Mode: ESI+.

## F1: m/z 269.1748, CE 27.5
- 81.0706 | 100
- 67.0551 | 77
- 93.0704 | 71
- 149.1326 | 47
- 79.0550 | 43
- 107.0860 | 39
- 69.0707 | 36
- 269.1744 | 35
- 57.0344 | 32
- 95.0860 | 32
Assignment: Composition C15H25O4+; not identified further.
Peak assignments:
- 57.0344: C3H5O+
- 67.0551: C5H7+
- 69.0707: C5H9+
- 79.0550: C6H7+
- 81.0706: C6H9+
- 93.0704: C7H9+
- 95.0860: C7H11+
- 107.0860: C8H11+
- 149.1326: C11H17+
- 269.1744: C15H25O4+ (precursor)

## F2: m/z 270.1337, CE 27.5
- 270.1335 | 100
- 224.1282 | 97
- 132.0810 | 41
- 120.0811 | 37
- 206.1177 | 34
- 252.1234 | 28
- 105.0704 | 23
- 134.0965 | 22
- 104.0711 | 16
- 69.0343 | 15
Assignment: C13H20NO5+; most likely C13H19NO5 as [M+H]+. No structure assigned. Likely class: Carboxylic acids and derivatives.
Possible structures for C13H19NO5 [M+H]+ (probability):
- O=C(O)C(Cc1ccccc1)NCC(O)C(O)CO, p=20%
- something else, p=80%
Peak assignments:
- 69.0343: C4H5O+
- 104.0711: C4H10NO2+
- 105.0704: C8H9+
- 120.0811: C8H10N+
- 132.0810: C9H10N+
- 134.0965: C9H12N+
- 206.1177: C12H16NO2+ (CH2O2 + H2O lost)
- 224.1282: C12H18NO3+ (CH2O2 lost)
- 252.1234: C13H18NO4+ (H2O lost)
- 270.1335: C13H20NO5+ (precursor)

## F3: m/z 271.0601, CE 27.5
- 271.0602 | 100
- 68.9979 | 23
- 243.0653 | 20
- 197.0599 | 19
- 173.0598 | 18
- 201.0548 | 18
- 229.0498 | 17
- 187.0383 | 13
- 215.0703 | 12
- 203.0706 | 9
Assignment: Composition C15H11O5+; not identified further.
Peak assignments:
- 68.9979: C3HO2+
- 173.0598: C11H9O2+ (C4H2O3 lost)
- 197.0599: C13H9O2+ (C2H2O3 lost)
- 201.0548: C12H9O3+ (C3H2O2 lost)
- 215.0703: C13H11O3+ (C2O2 lost)
- 229.0498: C13H9O4+ (C2H2O lost)
- 243.0653: C14H11O4+ (CO lost)
- 271.0602: C15H11O5+ (precursor)

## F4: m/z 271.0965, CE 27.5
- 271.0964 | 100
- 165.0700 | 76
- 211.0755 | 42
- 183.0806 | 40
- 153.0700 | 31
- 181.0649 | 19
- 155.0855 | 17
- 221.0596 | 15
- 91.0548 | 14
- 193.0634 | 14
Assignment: C16H15O4+; most likely C16H14O4 as [M+H]+. No structure assigned.
Possible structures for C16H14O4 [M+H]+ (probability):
- COc1cc(C=Cc2ccc(O)c(C=O)c2)ccc1O, p=9%
- COc1cc(C=Cc2ccc(O)cc2)cc(C=O)c1O (in silico), p=4%
- something else, p=87%
Peak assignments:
- 91.0548: C7H7+
- 153.0700: C12H9+
- 155.0855: C12H11+
- 165.0700: C13H9+
- 181.0649: C13H9O+ (C3H6O3 lost)
- 183.0806: C13H11O+ (C3H4O3 lost)
- 211.0755: C14H11O2+ (C2H4O2 lost)
- 221.0596: C15H9O2+ (CH6O2 lost)
- 271.0964: C16H15O4+ (precursor)

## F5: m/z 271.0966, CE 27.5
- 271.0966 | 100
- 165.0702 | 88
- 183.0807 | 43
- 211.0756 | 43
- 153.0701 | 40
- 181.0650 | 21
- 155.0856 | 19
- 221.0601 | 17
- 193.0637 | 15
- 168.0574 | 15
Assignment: C16H15O4+; most likely C16H14O4 as [M+H]+. No structure assigned.
Possible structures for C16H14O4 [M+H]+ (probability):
- COc1cc(C=Cc2ccc(O)c(C=O)c2)ccc1O, p=9%
- COc1cc(C=Cc2ccc(O)cc2)cc(C=O)c1O (in silico), p=4%
- something else, p=87%
Peak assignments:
- 153.0701: C12H9+
- 155.0856: C12H11+
- 165.0702: C13H9+
- 168.0574: C12H8O+•
- 181.0650: C13H9O+ (C3H6O3 lost)
- 183.0807: C13H11O+ (C3H4O3 lost)
- 211.0756: C14H11O2+ (C2H4O2 lost)
- 221.0601: C15H9O2+ (CH6O2 lost)
- 271.0966: C16H15O4+ (precursor)

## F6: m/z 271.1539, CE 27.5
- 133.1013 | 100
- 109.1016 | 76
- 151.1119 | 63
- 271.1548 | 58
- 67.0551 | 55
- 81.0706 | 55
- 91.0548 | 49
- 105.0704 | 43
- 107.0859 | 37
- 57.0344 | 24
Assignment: Composition C14H23O5+; not identified further.
Peak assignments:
- 57.0344: C3H5O+
- 67.0551: C5H7+
- 81.0706: C6H9+
- 91.0548: C7H7+
- 105.0704: C8H9+
- 107.0859: C8H11+
- 109.1016: C8H13+
- 133.1013: C10H13+
- 151.1119: C10H15O+
- 271.1548: C14H23O5+ (precursor)

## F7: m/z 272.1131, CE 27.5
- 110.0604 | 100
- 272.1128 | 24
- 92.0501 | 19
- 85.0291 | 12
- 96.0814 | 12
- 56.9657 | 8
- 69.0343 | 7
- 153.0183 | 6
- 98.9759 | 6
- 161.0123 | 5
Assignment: C12H18NO6+; most likely C12H17NO6 as [M+H]+. No structure assigned.
Peak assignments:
- 69.0343: C4H5O+
- 85.0291: C4H5O2+
- 92.0501: C6H6N+
- 96.0814: C6H10N+
- 110.0604: C6H8NO+
- 153.0183: C7H5O4+
- 272.1128: C12H18NO6+ (precursor)

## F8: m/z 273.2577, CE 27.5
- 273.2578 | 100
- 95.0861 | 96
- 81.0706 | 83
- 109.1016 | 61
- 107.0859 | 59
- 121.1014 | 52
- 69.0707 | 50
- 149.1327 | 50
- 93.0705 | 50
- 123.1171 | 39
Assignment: Composition C20H33+; not identified further.
Peak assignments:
- 69.0707: C5H9+
- 81.0706: C6H9+
- 93.0705: C7H9+
- 95.0861: C7H11+
- 107.0859: C8H11+
- 109.1016: C8H13+
- 121.1014: C9H13+
- 123.1171: C9H15+
- 149.1327: C11H17+
- 273.2578: C20H33+ (precursor)

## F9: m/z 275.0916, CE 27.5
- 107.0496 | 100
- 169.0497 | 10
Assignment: C15H14O5, seen as [M+H]+; assigned to phloretin, O=C(CCc1ccc(O)cc1)c1c(O)cc(O)cc1O. Likely class: Linear 1,3-diarylpropanoids.
Possible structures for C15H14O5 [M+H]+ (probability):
- phloretin, O=C(CCc1ccc(O)cc1)c1c(O)cc(O)cc1O, p=93%
- something else, p=7%
Peak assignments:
- 107.0496: C7H7O+ hydroxybenzyl
- 169.0497: C8H9O4+

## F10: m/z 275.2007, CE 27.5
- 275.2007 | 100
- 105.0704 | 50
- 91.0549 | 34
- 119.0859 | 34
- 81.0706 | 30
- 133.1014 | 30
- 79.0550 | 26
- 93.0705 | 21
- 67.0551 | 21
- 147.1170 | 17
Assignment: Composition C18H27O2+; not identified further. Likely class: Fatty Acyls.
Peak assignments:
- 67.0551: C5H7+
- 79.0550: C6H7+
- 81.0706: C6H9+
- 91.0549: C7H7+
- 93.0705: C7H9+
- 105.0704: C8H9+
- 119.0859: C9H11+
- 133.1014: C10H13+
- 147.1170: C11H15+
- 275.2007: C18H27O2+ (precursor)

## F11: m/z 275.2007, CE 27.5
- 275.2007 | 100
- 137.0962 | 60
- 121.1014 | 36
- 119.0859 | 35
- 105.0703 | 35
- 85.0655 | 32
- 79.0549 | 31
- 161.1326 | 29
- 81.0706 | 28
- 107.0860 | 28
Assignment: Composition C18H27O2+; not identified further.
Peak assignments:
- 79.0549: C6H7+
- 81.0706: C6H9+
- 85.0655: C5H9O+
- 105.0703: C8H9+
- 107.0860: C8H11+
- 119.0859: C9H11+
- 121.1014: C9H13+
- 137.0962: C9H13O+
- 161.1326: C12H17+
- 275.2007: C18H27O2+ (precursor)

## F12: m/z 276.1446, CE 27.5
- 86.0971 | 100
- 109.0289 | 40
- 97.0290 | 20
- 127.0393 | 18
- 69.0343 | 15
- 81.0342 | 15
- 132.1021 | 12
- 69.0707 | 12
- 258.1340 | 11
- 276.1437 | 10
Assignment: Composition C12H22NO6+; not identified further.
Possible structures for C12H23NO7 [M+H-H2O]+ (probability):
- CCC(C)C(N)C(=O)OCC(O)C(O)C(O)C(O)C=O, p=15%
- something else, p=85%
Peak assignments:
- 69.0343: C4H5O+
- 69.0707: C5H9+
- 81.0342: C5H5O+
- 86.0971: C5H12N+
- 97.0290: C5H5O2+
- 109.0289: C6H5O2+
- 127.0393: C6H7O3+
- 132.1021: C6H14NO2+
- 258.1340: C12H20NO5+ (H2O lost)
- 276.1437: C12H22NO6+ (precursor)

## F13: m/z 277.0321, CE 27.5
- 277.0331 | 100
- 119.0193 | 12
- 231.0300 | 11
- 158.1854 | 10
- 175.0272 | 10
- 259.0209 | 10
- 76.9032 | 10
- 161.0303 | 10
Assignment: No confident match or formula.

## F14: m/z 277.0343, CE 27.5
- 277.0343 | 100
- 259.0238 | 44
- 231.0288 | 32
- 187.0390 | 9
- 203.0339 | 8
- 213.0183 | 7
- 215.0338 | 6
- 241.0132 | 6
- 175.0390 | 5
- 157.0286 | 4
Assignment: C13H9O7+; most likely C13H8O7 as [M+H]+. No structure assigned.
Possible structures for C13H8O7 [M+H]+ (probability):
- urolithin M5, O=c1oc2c(O)c(O)ccc2c2c(O)c(O)c(O)cc12, p=9%
- O=C(O)c1cc(O)c2c3c(c(O)cc(O)c13)COC2=O (in silico), p=4%
- something else, p=87%
Peak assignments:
- 175.0390: C10H7O3+
- 187.0390: C11H7O3+ (C2H2O4 lost)
- 203.0339: C11H7O4+ (C2H2O3 lost)
- 215.0338: C12H7O4+ (CH2O3 lost)
- 231.0288: C12H7O5+ (CH2O2 lost)
- 259.0238: C13H7O6+ (H2O lost)
- 277.0343: C13H9O7+ (precursor)

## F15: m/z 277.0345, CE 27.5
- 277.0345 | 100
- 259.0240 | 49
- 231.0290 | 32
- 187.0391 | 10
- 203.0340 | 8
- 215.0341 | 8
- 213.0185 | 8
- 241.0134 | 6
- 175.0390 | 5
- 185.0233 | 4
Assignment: C13H9O7+; most likely C13H8O7 as [M+H]+. No structure assigned.
Possible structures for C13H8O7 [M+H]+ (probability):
- urolithin M5, O=c1oc2c(O)c(O)ccc2c2c(O)c(O)c(O)cc12, p=9%
- O=C(O)c1cc(O)c2c3c(c(O)cc(O)c13)COC2=O (in silico), p=4%
- something else, p=87%
Peak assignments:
- 175.0390: C10H7O3+
- 187.0391: C11H7O3+ (C2H2O4 lost)
- 203.0340: C11H7O4+ (C2H2O3 lost)
- 215.0341: C12H7O4+ (CH2O3 lost)
- 231.0290: C12H7O5+ (CH2O2 lost)
- 259.0240: C13H7O6+ (H2O lost)
- 277.0345: C13H9O7+ (precursor)

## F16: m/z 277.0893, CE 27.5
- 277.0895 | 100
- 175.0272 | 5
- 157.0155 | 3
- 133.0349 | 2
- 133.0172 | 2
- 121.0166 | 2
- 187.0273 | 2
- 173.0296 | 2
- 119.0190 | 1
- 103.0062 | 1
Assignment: No annotation.

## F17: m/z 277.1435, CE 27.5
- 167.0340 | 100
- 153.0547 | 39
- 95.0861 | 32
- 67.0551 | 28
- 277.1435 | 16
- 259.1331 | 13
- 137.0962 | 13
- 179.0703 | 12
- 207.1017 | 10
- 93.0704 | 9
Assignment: Composition C16H21O4+; not identified further.
Peak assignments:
- 67.0551: C5H7+
- 93.0704: C7H9+
- 95.0861: C7H11+
- 137.0962: C9H13O+
- 153.0547: C8H9O3+
- 167.0340: C8H7O4+
- 179.0703: C10H11O3+ (C6H10O lost)
- 207.1017: C12H15O3+ (C4H6O lost)
- 259.1331: C16H19O3+ (H2O lost)
- 277.1435: C16H21O4+ (precursor)

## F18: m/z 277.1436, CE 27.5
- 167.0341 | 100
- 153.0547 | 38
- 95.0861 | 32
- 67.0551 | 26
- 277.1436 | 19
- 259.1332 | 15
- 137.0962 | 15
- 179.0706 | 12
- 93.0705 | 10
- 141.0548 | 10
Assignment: Composition C16H21O4+; not identified further.
Peak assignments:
- 67.0551: C5H7+
- 93.0705: C7H9+
- 95.0861: C7H11+
- 137.0962: C9H13O+
- 141.0548: C7H9O3+
- 153.0547: C8H9O3+
- 167.0341: C8H7O4+
- 179.0706: C10H11O3+ (C6H10O lost)
- 259.1332: C16H19O3+ (H2O lost)
- 277.1436: C16H21O4+ (precursor)

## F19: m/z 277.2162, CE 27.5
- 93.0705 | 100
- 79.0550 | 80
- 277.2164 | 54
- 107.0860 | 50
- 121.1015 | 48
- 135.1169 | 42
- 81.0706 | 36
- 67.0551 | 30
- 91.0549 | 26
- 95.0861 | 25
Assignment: Composition C18H29O2+; not identified further.
Peak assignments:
- 67.0551: C5H7+
- 79.0550: C6H7+
- 81.0706: C6H9+
- 91.0549: C7H7+
- 93.0705: C7H9+
- 95.0861: C7H11+
- 107.0860: C8H11+
- 121.1015: C9H13+
- 135.1169: C10H15+
- 277.2164: C18H29O2+ (precursor)

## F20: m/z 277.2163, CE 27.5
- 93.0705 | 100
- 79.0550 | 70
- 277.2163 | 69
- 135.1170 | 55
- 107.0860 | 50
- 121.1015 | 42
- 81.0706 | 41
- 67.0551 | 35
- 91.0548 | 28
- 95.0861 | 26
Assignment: Composition C18H29O2+; not identified further. Likely class: Fatty Acyls.
Peak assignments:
- 67.0551: C5H7+
- 79.0550: C6H7+
- 81.0706: C6H9+
- 91.0548: C7H7+
- 93.0705: C7H9+
- 95.0861: C7H11+
- 107.0860: C8H11+
- 121.1015: C9H13+
- 135.1170: C10H15+
- 277.2163: C18H29O2+ (precursor)

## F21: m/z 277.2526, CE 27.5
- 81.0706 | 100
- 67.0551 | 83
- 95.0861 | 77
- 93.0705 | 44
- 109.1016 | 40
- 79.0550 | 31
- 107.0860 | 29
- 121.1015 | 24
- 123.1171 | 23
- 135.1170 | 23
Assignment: Composition C19H33O+; not identified further.
Possible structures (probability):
- CCCCCC(O)C=CC=CCCCCCCCC(C)=O as [M+H-H2O]+ (in silico), p=12%
- 5alpha-Androstan-3beta-ol, CC12CCCC1C1CCC3CC(O)CCC3(C)C1CC2 as [M+H]+, p=3%
- something else, p=85%
Peak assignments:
- 67.0551: C5H7+
- 79.0550: C6H7+
- 81.0706: C6H9+
- 93.0705: C7H9+
- 95.0861: C7H11+
- 107.0860: C8H11+
- 109.1016: C8H13+
- 121.1015: C9H13+
- 123.1171: C9H15+
- 135.1170: C10H15+

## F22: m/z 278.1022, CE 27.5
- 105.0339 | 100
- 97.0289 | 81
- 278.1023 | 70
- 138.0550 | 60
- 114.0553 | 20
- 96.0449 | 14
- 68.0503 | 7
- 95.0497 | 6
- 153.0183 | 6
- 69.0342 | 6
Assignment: Composition C14H16NO5+; not identified further.
Peak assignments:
- 68.0503: C4H6N+
- 69.0342: C4H5O+
- 95.0497: C6H7O+
- 96.0449: C5H6NO+
- 97.0289: C5H5O2+
- 105.0339: C7H5O+
- 114.0553: C5H8NO2+
- 138.0550: C7H8NO2+
- 153.0183: C7H5O4+
- 278.1023: C14H16NO5+ (precursor)

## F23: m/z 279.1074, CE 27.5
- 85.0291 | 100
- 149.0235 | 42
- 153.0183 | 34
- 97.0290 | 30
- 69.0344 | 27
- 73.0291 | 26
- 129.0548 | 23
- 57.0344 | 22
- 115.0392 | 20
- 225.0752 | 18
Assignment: Composition C11H19O8+; not identified further. Likely class: Organooxygen compounds.
Possible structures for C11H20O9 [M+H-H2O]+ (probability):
- CC1OC(OC2C(O)OCC(O)C2O)C(O)C(O)C1O, p=10%
- something else, p=90%
Peak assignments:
- 57.0344: C3H5O+
- 69.0344: C4H5O+
- 73.0291: C3H5O2+
- 85.0291: C4H5O2+
- 97.0290: C5H5O2+
- 115.0392: C5H7O3+
- 129.0548: C6H9O3+
- 149.0235: C8H5O3+
- 153.0183: C7H5O4+
- 225.0752: C11H13O5+ (3 H2O lost)

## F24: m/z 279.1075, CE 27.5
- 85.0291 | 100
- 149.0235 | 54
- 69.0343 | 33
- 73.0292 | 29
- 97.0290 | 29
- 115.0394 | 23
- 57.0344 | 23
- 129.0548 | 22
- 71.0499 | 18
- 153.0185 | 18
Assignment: Composition C11H19O8+; not identified further. Likely class: Organooxygen compounds.
Possible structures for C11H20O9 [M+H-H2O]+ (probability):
- CC1OC(OC2C(O)OCC(O)C2O)C(O)C(O)C1O, p=10%
- something else, p=90%
Peak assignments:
- 57.0344: C3H5O+
- 69.0343: C4H5O+
- 71.0499: C4H7O+
- 73.0292: C3H5O2+
- 85.0291: C4H5O2+
- 97.0290: C5H5O2+
- 115.0394: C5H7O3+
- 129.0548: C6H9O3+
- 149.0235: C8H5O3+
- 153.0185: C7H5O4+

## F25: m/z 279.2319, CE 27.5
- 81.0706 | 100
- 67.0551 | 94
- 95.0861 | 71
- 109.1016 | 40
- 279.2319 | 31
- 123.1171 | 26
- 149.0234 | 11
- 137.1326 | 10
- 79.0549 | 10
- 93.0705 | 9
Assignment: Composition C18H31O2+; not identified further. Likely class: Fatty Acyls.
Peak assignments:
- 67.0551: C5H7+
- 79.0549: C6H7+
- 81.0706: C6H9+
- 93.0705: C7H9+
- 95.0861: C7H11+
- 109.1016: C8H13+
- 123.1171: C9H15+
- 137.1326: C10H17+
- 279.2319: C18H31O2+ (precursor)

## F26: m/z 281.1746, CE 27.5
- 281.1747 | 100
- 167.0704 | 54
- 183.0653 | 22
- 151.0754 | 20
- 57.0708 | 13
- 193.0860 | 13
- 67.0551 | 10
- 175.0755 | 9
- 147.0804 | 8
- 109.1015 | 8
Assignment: C16H25O4+; most likely C16H24O4 as [M+H]+. No structure assigned.
Possible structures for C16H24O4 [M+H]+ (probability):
- CCCCCCCC(=O)c1c(O)c(C)c(O)c(C)c1O (in silico), p=19%
- 1-(2-hydroxy-4,6-dimethoxyphenyl)octan-1-one, CCCCCCCC(=O)c1c(O)cc(OC)cc1OC, p=4%
- something else, p=77%
Peak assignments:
- 57.0708: C4H9+
- 67.0551: C5H7+
- 109.1015: C8H13+
- 147.0804: C10H11O+
- 151.0754: C9H11O2+
- 167.0704: C9H11O3+
- 183.0653: C9H11O4+ (C7H14 lost)
- 193.0860: C11H13O3+ (C5H12O lost)
- 281.1747: C16H25O4+ (precursor)

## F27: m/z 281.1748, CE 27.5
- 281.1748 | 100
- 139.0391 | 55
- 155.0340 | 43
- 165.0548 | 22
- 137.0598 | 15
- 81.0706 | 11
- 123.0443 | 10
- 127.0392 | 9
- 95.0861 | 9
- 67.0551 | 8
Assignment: C16H25O4+; most likely C16H24O4 as [M+H]+. No structure assigned. Likely class: Organooxygen compounds.
Possible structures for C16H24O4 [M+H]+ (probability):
- 1-(2,4,6-trihydroxyphenyl)decan-1-one, CCCCCCCCCC(=O)c1c(O)cc(O)cc1O, p=43%
- 3,7-dimethyl-1-(2,4,6-trihydroxyphenyl)octan-1-one, CC(C)CCCC(C)CC(=O)c1c(O)cc(O)cc1O, p=7%
- 1-(2,3,4-trihydroxyphenyl)decan-1-one, CCCCCCCCCC(=O)c1ccc(O)c(O)c1O, p=3%
- something else, p=47%
Peak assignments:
- 67.0551: C5H7+
- 81.0706: C6H9+
- 95.0861: C7H11+
- 123.0443: C7H7O2+
- 127.0392: C6H7O3+
- 137.0598: C8H9O2+
- 139.0391: C7H7O3+
- 155.0340: C7H7O4+
- 165.0548: C9H9O3+
- 281.1748: C16H25O4+ (precursor)

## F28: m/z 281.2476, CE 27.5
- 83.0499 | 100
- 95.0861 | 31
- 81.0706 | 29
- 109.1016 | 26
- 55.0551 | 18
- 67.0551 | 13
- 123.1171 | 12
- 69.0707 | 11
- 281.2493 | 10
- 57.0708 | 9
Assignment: Composition C18H33O2+; not identified further.
Peak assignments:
- 55.0551: C4H7+
- 57.0708: C4H9+
- 67.0551: C5H7+
- 69.0707: C5H9+
- 81.0706: C6H9+
- 83.0499: C5H7O+
- 95.0861: C7H11+
- 109.1016: C8H13+
- 123.1171: C9H15+
- 281.2493: C18H33O2+ (precursor)

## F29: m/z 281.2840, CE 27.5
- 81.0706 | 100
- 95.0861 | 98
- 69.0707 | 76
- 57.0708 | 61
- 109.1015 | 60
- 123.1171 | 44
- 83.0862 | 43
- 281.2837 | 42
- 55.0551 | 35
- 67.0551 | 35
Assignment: Composition C19H37O+; not identified further.
Peak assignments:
- 55.0551: C4H7+
- 57.0708: C4H9+
- 67.0551: C5H7+
- 69.0707: C5H9+
- 81.0706: C6H9+
- 83.0862: C6H11+
- 95.0861: C7H11+
- 109.1015: C8H13+
- 123.1171: C9H15+
- 281.2837: C19H37O+ (precursor)

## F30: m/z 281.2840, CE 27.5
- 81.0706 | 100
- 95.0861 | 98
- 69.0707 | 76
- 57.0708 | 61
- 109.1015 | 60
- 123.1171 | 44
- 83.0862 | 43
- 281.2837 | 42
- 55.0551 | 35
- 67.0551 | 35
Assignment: Composition C19H37O+; not identified further.
Peak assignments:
- 55.0551: C4H7+
- 57.0708: C4H9+
- 67.0551: C5H7+
- 69.0707: C5H9+
- 81.0706: C6H9+
- 83.0862: C6H11+
- 95.0861: C7H11+
- 109.1015: C8H13+
- 123.1171: C9H15+
- 281.2837: C19H37O+ (precursor)

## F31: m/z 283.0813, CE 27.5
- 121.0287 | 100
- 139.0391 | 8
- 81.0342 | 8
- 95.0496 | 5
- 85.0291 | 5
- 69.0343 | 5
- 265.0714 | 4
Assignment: Level 3: related to the [M+H-H2O]+ ion of Glucopyranose, 1-O-[(2E)-3-(2-hydroxyphenyl)-1-oxo-2-propen-1-yl]-, O=C(C=Cc1ccccc1O)OC1OC(CO)C(O)C(O)C1O, with -C2H2 (-26.0157 Da). That gives C13H15O7+. Treat the relationship as a lead only.
Peak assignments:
- 69.0343: C4H5O+
- 81.0342: C5H5O+
- 85.0291: C4H5O2+
- 121.0287: C7H5O2+
- 139.0391: C7H7O3+
- 265.0714: C13H13O6+ (H2O lost)

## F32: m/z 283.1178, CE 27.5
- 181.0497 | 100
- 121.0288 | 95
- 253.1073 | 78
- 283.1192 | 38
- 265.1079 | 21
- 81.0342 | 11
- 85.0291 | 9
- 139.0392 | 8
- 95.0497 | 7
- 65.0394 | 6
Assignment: Composition C14H19O6+; not identified further.
Peak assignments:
- 65.0394: C5H5+
- 81.0342: C5H5O+
- 85.0291: C4H5O2+
- 95.0497: C6H7O+
- 121.0288: C7H5O2+
- 139.0392: C7H7O3+
- 181.0497: C9H9O4+
- 253.1073: C13H17O5+ (CH2O lost)
- 265.1079: C14H17O5+ (H2O lost)
- 283.1192: C14H19O6+ (precursor)

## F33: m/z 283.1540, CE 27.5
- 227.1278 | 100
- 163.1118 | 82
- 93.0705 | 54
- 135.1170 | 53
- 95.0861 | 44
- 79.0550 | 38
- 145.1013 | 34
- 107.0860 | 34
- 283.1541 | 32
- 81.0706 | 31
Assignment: C15H23O5+; most likely C15H22O5 as [M+H]+. No structure assigned.
Peak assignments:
- 79.0550: C6H7+
- 81.0706: C6H9+
- 93.0705: C7H9+
- 95.0861: C7H11+
- 107.0860: C8H11+
- 135.1170: C10H15+
- 145.1013: C11H13+
- 163.1118: C11H15O+
- 227.1278: C12H19O4+ (C3H4O lost)
- 283.1541: C15H23O5+ (precursor)

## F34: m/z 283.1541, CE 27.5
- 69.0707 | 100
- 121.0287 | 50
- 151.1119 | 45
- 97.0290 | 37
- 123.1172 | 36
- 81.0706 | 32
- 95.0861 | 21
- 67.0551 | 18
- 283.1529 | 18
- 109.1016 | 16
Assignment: Composition C15H23O5+; not identified further.
Peak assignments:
- 67.0551: C5H7+
- 69.0707: C5H9+
- 81.0706: C6H9+
- 95.0861: C7H11+
- 97.0290: C5H5O2+
- 109.1016: C8H13+
- 121.0287: C7H5O2+
- 123.1172: C9H15+
- 151.1119: C10H15O+
- 283.1529: C15H23O5+ (precursor)

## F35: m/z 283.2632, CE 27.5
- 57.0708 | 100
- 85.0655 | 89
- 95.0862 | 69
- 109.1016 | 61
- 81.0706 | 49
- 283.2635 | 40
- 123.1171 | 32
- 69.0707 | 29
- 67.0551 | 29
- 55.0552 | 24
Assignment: Composition C18H35O2+; not identified further.
Peak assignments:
- 55.0552: C4H7+
- 57.0708: C4H9+
- 67.0551: C5H7+
- 69.0707: C5H9+
- 81.0706: C6H9+
- 85.0655: C5H9O+
- 95.0862: C7H11+
- 109.1016: C8H13+
- 123.1171: C9H15+
- 283.2635: C18H35O2+ (precursor)

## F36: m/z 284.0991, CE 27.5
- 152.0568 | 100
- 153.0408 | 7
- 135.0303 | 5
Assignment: C10H14N5O5+; most likely C10H13N5O5 as [M+H]+. No structure assigned. Likely class: Purine nucleosides.
Possible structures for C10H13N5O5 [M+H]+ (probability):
- Guanosine, Nc1nc2c(ncn2C2OC(CO)C(O)C2O)c(=O)[nH]1, p=43%
- something else, p=57%
Peak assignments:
- 135.0303: C5H3N4O+
- 152.0568: C5H6N5O+
- 153.0408: C5H5N4O2+

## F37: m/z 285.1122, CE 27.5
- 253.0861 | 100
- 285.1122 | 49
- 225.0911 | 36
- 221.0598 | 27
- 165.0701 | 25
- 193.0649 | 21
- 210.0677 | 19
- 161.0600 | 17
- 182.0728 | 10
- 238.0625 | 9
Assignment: Composition C17H17O4+; not identified further.
Peak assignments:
- 161.0600: C10H9O2+
- 165.0701: C13H9+
- 193.0649: C14H9O+ (C3H8O3 lost)
- 210.0677: C14H10O2+•
- 221.0598: C15H9O2+ (C2H8O2 lost)
- 225.0911: C15H13O2+ (C2H4O2 lost)
- 253.0861: C16H13O3+ (CH4O lost)
- 285.1122: C17H17O4+ (precursor)

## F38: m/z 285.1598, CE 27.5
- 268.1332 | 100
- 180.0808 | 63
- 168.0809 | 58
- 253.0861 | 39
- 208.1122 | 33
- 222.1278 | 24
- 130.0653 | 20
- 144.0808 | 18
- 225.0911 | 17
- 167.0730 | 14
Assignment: C17H21N2O2+; most likely C17H20N2O2 as [M+H]+. No structure assigned.
Peak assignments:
- 130.0653: C9H8N+
- 144.0808: C10H10N+
- 167.0730: C12H9N+•
- 168.0809: C12H10N+
- 180.0808: C13H10N+
- 208.1122: C15H14N+ (C2H7NO2 lost)
- 222.1278: C16H16N+ (CH5NO2 lost)
- 225.0911: C15H13O2+ (C2H8N2 lost)
- 268.1332: C17H18NO2+ (NH3 lost)

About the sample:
Study organism: Syzygium hancei
Acquired on: Q Exactive
Data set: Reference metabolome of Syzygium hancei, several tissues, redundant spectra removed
